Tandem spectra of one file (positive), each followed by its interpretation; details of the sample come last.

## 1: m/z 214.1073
{57.0702, 9} <C4H9+>|{85.0649, 7} <C5H9O+>|{86.0965, 6} <C5H12N+>|{105.0336, 5} <C7H5O+>|{105.0700, 12} <C8H9+>|{137.0710, 6}|{154.0864, 5} <C8H12NO2+>|{156.0809, 8}|
{172.0969, 100} <C8H14NO3+>|{199.0994, 14}|{214.1068, 15} <precursor>
ID: Ion formula C10H16NO4+; adduct and structure open. It comes off at 3.9 min.

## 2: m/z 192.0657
{69.0336, 3} <C4H5O+>|{105.0700, 7} <C8H9+>|{133.0651, 4} <C9H9O+>|{133.1013, 3}|{146.0601, 3} <C9H8NO+>|{150.0550, 3} <C8H8NO2+>|{150.0913, 5}|{161.0599, 7}|
{165.1024, 5}|{174.0551, 77} <C10H8NO2+>|{175.0585, 5}|{192.0647, 100} <precursor>
ID: Ion formula C10H10NO3+; adduct and structure open. It comes off at 3.9 min.

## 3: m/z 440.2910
{105.0699, 8} <C8H9+>|{124.0758, 10} <C7H10NO+>|{126.0914, 4} <C7H12NO+>|{209.1650, 20} <C12H21N2O+>|{215.1180, 6} <C13H15N2O+>|{220.1332, 11} <C13H18NO2+>|{234.1491, 9} <C14H20NO2+>|{238.1439, 100} <C13H20NO3+>|
{239.1473, 10}|{240.1383, 71} <C16H18NO+>|{241.1417, 8}|{258.1491, 11} <C16H20NO2+>|{337.1591, 4}|{422.2803, 39} <C26H36N3O2+>|{423.2838, 8}
ID: Ion C26H38N3O3+, likely [M+H]+ of C26H37N3O3; structure open. It comes off at 3.9 min.

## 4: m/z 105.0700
{53.0390, 2} <C4H5+>|{77.0384, 1} <C6H5+>|{79.0543, 15} <C6H7+>|{95.0492, 5}|{103.0543, 12}|{105.0700, 100} <precursor>
ID: Ion formula C8H9+; adduct and structure open. It comes off at 3.9 min.

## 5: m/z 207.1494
{163.1231, 17} <C10H15N2+>|{189.1388, 94} <C12H17N2+>|{190.1420, 5}|{207.1494, 100} <precursor>
ID: Ion C12H19N2O+, likely [M+H]+ of C12H18N2O; structure open. It comes off at 3.9 min.

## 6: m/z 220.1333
{55.0546, 6} <C4H7+>|{98.0601, 3} <C5H8NO+>|{105.0700, 73} <C8H9+>|{106.0732, 4}|{121.0649, 3} <C8H9O+>|{146.0601, 5} <C9H8NO+>|{160.0756, 6} <C10H10NO+>|{178.1220, 3} <C11H16NO+>|
{202.0866, 9}|{202.1227, 11} <C13H16NO+>|{220.1332, 100} <precursor>
ID: Ion C13H18NO2+, likely [M+H]+ of C13H17NO2; structure open. It comes off at 3.8 min.

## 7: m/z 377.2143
{163.0728, 42} <C6H7N6+>|{177.0884, 91} <C7H9N6+>|{207.0990, 100} <C8H11N6O+>|{208.1028, 4}|{239.1252, 15}|{253.1407, 5}|{269.1358, 22}|{283.1515, 30} <C11H19N6O3+>
ID: C14H28N6O6, [M+H]+, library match (level 2). SMILES COCN(CO)c1nc(N(COC)COC)nc(N(COC)COC)n1. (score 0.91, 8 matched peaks). It comes off at 3.8 min.

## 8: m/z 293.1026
{201.0911, 5} <C13H13O2+>|{229.0860, 20} <C14H13O3+>|{239.0703, 4} <C15H11O3+>|{257.0809, 100} <C15H13O4+>|{258.0844, 8}|{275.0915, 24} <C15H15O5+>|{293.0996, 5} <precursor>
ID: [M+H]+, C15H16O6, COc1cc(O)c2c(c1)C1=CC(O)C(O)CC1(C)OC2=O, Altenuene [level 2] Stereochemistry is not determined. (Benzopyrans). It comes off at 3.9 min.

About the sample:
Organism: Alternaria
Acquired on: Q Exactive
Time: 3 weeks
Material: fungal culture extract
Extract: ethyl acetate
Method: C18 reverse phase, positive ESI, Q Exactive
Dataset: Chemical and Genetic Fungal Diversity
